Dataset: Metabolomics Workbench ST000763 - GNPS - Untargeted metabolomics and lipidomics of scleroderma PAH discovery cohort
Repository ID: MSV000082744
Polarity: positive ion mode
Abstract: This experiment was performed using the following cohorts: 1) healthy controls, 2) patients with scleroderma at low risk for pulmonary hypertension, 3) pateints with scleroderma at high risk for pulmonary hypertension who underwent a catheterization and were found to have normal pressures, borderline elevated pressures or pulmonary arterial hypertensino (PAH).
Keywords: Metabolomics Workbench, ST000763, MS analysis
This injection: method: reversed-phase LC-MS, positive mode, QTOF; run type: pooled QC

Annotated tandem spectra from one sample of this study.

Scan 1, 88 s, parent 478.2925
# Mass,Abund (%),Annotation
129.008,1,
147.019,3,
306.290,1,
321.022,1,
321.038,3,
337.276,31,C21H37O3+ (loss of C2H8NO4P)
349.060,8,
377.083,7,
405.122,11,
460.284,16,C23H43NO6P+ (loss of H2O)
460.328,3,
461.169,2,
478.298,100,C23H45NO7P+ (precursor)
ID: Lipid: LPE 18:2 (C23H44NO7P, [M+H]+). The chain is known only by its carbons and double bonds.

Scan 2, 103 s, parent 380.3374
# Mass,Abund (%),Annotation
89.061,23,
100.121,1,
107.069,4,
133.086,23,
151.098,5,
154.932,1,
177.113,7,
195.122,100,C8H19O5+ (loss of C12H27N)
363.196,3,
363.313,85,
380.337,50,C20H46NO5+ (precursor)
ID: Composition C20H46NO5+; not identified further. Another ion of the same compound would help confirm this.

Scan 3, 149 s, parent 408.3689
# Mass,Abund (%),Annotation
89.061,16,
100.112,4,
107.070,4,
133.087,20,
149.021,29,
151.098,9,C6H15O4+
167.034,6,
177.109,6,
195.123,100,C8H19O5+
279.160,1,
307.182,2,
391.288,20,
391.343,74,C22H47O5+ (loss of NH3)
408.367,49,C22H50NO5+ (precursor)
ID: Likely formula C22H46O5 ([M+NH4]+, ion C22H50NO5+). Likely class: Organooxygen compounds.
Possible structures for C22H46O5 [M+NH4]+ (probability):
  0.50 2-[2-[2-(2-tetradecoxyethoxy)ethoxy]ethoxy]ethanol, CCCCCCCCCCCCCCOCCOCCOCCOCCO
  0.50 something else

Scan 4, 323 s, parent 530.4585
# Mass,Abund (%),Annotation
100.109,2,
167.069,8,
203.100,2,
207.097,4,
221.117,3,
355.285,2,
431.352,100,C28H47O3+ (loss of C6H13N)
530.453,39,C34H60NO3+ (precursor)
ID: Composition C34H60NO3+; not identified further.

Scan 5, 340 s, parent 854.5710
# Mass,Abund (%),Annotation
184.073,12,C5H15NO4P+
476.314,1,
502.335,1,
573.487,1,
577.519,45,C37H69O4+
600.300,1,
671.495,1,
735.424,1,
794.496,3,
795.482,1,
836.619,2,
837.547,5,C43H82O13P+ (loss of NH3)
854.561,100,
ID: The ion is best explained as C43H85NO13P+.

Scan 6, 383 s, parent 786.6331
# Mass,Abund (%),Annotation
86.097,2,
125.000,6,C2H6O4P+
184.073,100,C5H15NO4P+
185.076,46,
186.077,21,
784.077,6,
ID: Formula only (level 4): ion C45H89NO7P+; adduct uncertain.

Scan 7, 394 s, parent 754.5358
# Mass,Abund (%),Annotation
184.071,7,
327.292,15,C23H37N+•
330.279,2,
571.530,1,
585.510,1,
613.517,100,C40H69O4+ (loss of C2H8NO4P)
695.522,2,
754.537,67,C42H77NO8P+ (precursor)
ID: Composition C42H77NO8P+; not identified further. Likely class: Glycerophospholipids.

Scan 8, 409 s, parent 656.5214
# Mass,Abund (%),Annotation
81.071,4,
95.085,3,C7H11+
121.104,7,
141.069,5,
145.102,5,
147.115,1,
147.123,4,
159.116,3,
203.179,4,C15H23+
252.982,2,
259.246,2,
267.214,13,
269.228,2,
281.000,2,
285.221,17,C20H29O+
287.246,16,
297.010,5,
309.039,9,
309.057,4,
335.261,24,C24H33N+•
337.274,79,C21H37O3+
359.253,21,
361.274,4,C23H37O3+
621.485,85,C41H65O4+ (loss of H2O + NH3)
639.488,84,
656.529,100,C41H70NO5+ (precursor)
ID: Composition C41H70NO5+; not identified further. Likely class: Glycerolipids.

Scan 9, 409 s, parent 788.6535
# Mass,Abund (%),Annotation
86.098,2,
125.000,6,C2H6O4P+
184.073,100,C5H15NO4P+
185.076,49,
186.078,23,
786.089,8,
ID: ether phosphatidylcholine; PC O-37:1; C45H90NO7P; [M+H]+.

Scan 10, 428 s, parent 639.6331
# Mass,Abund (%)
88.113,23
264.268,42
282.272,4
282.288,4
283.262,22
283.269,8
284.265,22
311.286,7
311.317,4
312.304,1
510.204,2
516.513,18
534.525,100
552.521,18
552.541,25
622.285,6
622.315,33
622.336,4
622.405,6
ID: Unassigned.

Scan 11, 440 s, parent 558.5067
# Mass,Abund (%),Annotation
97.104,1,
211.206,2,
239.236,1,
257.209,2,
257.224,1,
285.242,13,C17H33O3+
313.272,14,C19H37O3+
341.304,2,
523.472,100,C33H63O4+ (loss of H2O + NH3)
541.416,2,
541.482,3,
558.512,11,C33H68NO5+ (precursor)
ID: Best ion formula, uncertain: C33H68NO5+.

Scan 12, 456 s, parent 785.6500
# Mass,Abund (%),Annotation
125.003,1,
184.073,40,C5H15NO4P+
185.074,3,
641.517,1,
726.501,1,
767.638,2,
785.646,100,C45H90N2O6P+ (precursor)
ID: [M+H]+ of SM 40:2;O2, C45H89N2O6P (rule-based lipid annotation).

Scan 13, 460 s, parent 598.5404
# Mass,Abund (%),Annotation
299.258,22,C18H35O3+
311.262,1,
313.274,9,C19H37O3+
313.294,4,
325.273,9,C20H37O3+
325.283,5,
327.284,6,
339.287,25,
563.501,100,C36H67O4+ (loss of H2O + NH3)
581.492,5,
581.519,1,
598.537,8,C36H72NO5+ (precursor)
ID: [M+NH4]+ of DG 33:1, C36H68O5 (rule-based lipid annotation).

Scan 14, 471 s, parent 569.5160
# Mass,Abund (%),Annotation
257.253,5,
285.243,3,
313.272,39,
551.502,100,C35H67O4+ (loss of H2O)
ID: Best ion formula, uncertain: C35H69O5+.

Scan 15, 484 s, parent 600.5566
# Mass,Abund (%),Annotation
131.075,1,
177.113,1,
299.253,4,
313.274,26,C19H37O3+
327.293,20,C23H37N+•
341.302,5,
369.358,2,
415.248,6,
415.264,5,
565.519,100,C36H69O4+ (loss of H2O + NH3)
583.464,5,
583.510,6,
600.556,40,C36H74NO5+ (precursor)
ID: Composition C36H74NO5+; not identified further. Likely class: Glycerolipids.

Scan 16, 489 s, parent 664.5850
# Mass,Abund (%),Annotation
264.268,5,C18H34N+
337.274,6,C21H37O3+
339.291,8,C21H39O3+
365.305,7,C23H41O3+
367.320,7,C23H43O3+
496.266,2,
608.391,2,
616.596,2,
628.608,6,
629.549,100,C41H73O4+ (loss of H2O + NH3)
646.614,16,
647.560,9,C41H75O5+ (loss of NH3)
664.588,30,C41H78NO5+ (precursor)
ID: Likely formula C41H74O5 ([M+NH4]+, ion C41H78NO5+). Likely class: Glycerolipids.

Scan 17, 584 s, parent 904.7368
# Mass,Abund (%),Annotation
293.227,2,C22H29+
311.241,2,
337.282,3,
541.530,3,
559.470,22,C36H63O4+
575.503,5,C37H67O4+
583.473,3,C38H63O4+
589.529,2,
597.501,2,C43H65O+
603.505,8,
605.516,2,C38H69O5+
607.462,3,C39H61NO4+•
623.503,3,C41H67O4+
647.505,7,C43H67O4+
647.531,2,
746.621,4,C50H82O4+•
746.663,2,C47H88NO5+ (loss of C11H10O)
804.742,3,
804.771,1,
805.779,8,
805.804,7,
822.635,3,
822.660,1,C52H88NO6+ (loss of C6H10)
822.689,2,
827.710,3,C53H95O6+ (loss of C5H3N)
887.694,2,
887.724,1,
904.739,100,C58H98NO6+ (precursor)
ID: Lipid: TG 55:9 (C58H94O6, [M+NH4]+).

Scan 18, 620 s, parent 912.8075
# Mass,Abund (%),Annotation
264.269,2,C18H34N+
563.495,1,
575.506,2,C37H67O4+
589.524,6,
591.543,1,
599.506,7,C39H67O4+
601.520,4,C39H69O4+
603.528,1,
603.547,1,
607.851,2,
608.864,3,
609.863,3,
610.865,2,
610.885,1,
611.885,1,
612.611,2,C42H78NO+
613.518,9,C40H69O4+
615.532,14,C40H71O4+
617.552,4,C40H73O4+
625.522,5,C41H69O4+
627.535,3,C41H71O4+
630.604,1,C38H80NO5+
639.531,3,
653.539,1,
877.750,1,
894.866,10,
895.773,12,C58H103O6+ (loss of NH3)
912.800,100,C58H106NO6+ (precursor)
ID: Likely formula C58H102O6 ([M+NH4]+, ion C58H106NO6+). Likely class: Glycerolipids.

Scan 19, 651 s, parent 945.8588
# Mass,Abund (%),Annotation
369.358,1,
574.496,1,
575.487,1,
576.500,1,C36H66NO4+
590.519,2,
592.546,2,
602.536,2,C35H72NO6+
603.528,3,
604.520,2,C37H68N2O4+•
604.545,2,C39H72O4+•
617.569,1,C37H77O6+
618.545,1,C39H72NO4+
618.572,2,
631.555,1,
632.555,1,
645.585,12,C42H77O4+
646.586,15,
647.589,3,
648.582,2,C40H76N2O4+•
648.609,2,
658.597,3,C39H80NO6+
659.598,1,
671.569,1,
672.592,3,C43H78NO4+
672.627,3,
858.751,1,
928.807,1,
945.863,100,C59H113N2O6+ (precursor)
ID: Composition C59H113N2O6+; not identified further. Another ion of the same compound would help confirm this.

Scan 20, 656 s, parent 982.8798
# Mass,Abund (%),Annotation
317.250,1,C21H33O2+
597.490,8,C39H65O4+
599.503,2,C39H67O4+
601.521,1,C39H69O4+
605.560,1,
625.520,1,C41H69O4+
627.529,1,
633.581,3,C41H77O4+
635.589,1,
636.599,1,
653.546,1,
655.579,1,
659.596,2,C43H79O4+
661.607,1,
681.582,2,C45H77O4+
683.598,4,C45H79O4+
685.614,11,C45H81O4+
687.631,10,C45H83O4+
689.648,1,
709.619,1,
947.848,1,C63H111O5+ (loss of H2O + NH3)
965.852,12,C63H113O6+ (loss of NH3)
982.878,100,C63H116NO6+ (precursor)
ID: [M+NH4]+ of TG 60:5, C63H112O6 (rule-based lipid annotation).

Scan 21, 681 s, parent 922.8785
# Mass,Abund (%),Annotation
369.359,1,
509.458,1,
523.470,3,C33H63O4+
537.492,4,
551.500,13,
565.517,2,C36H69O4+
579.539,3,
601.525,1,
607.552,2,
607.578,1,
621.579,6,C40H77O4+
623.504,2,
623.583,1,
625.527,1,
635.586,3,
649.613,30,C42H81O4+
651.585,1,
651.606,2,
651.640,1,
663.629,4,C43H83O4+
677.632,4,
677.655,2,
705.681,1,
887.720,1,
905.771,1,
922.877,100,C58H116NO6+ (precursor)
ID: [M+NH4]+ of TG 55:0, C58H112O6 (rule-based lipid annotation).
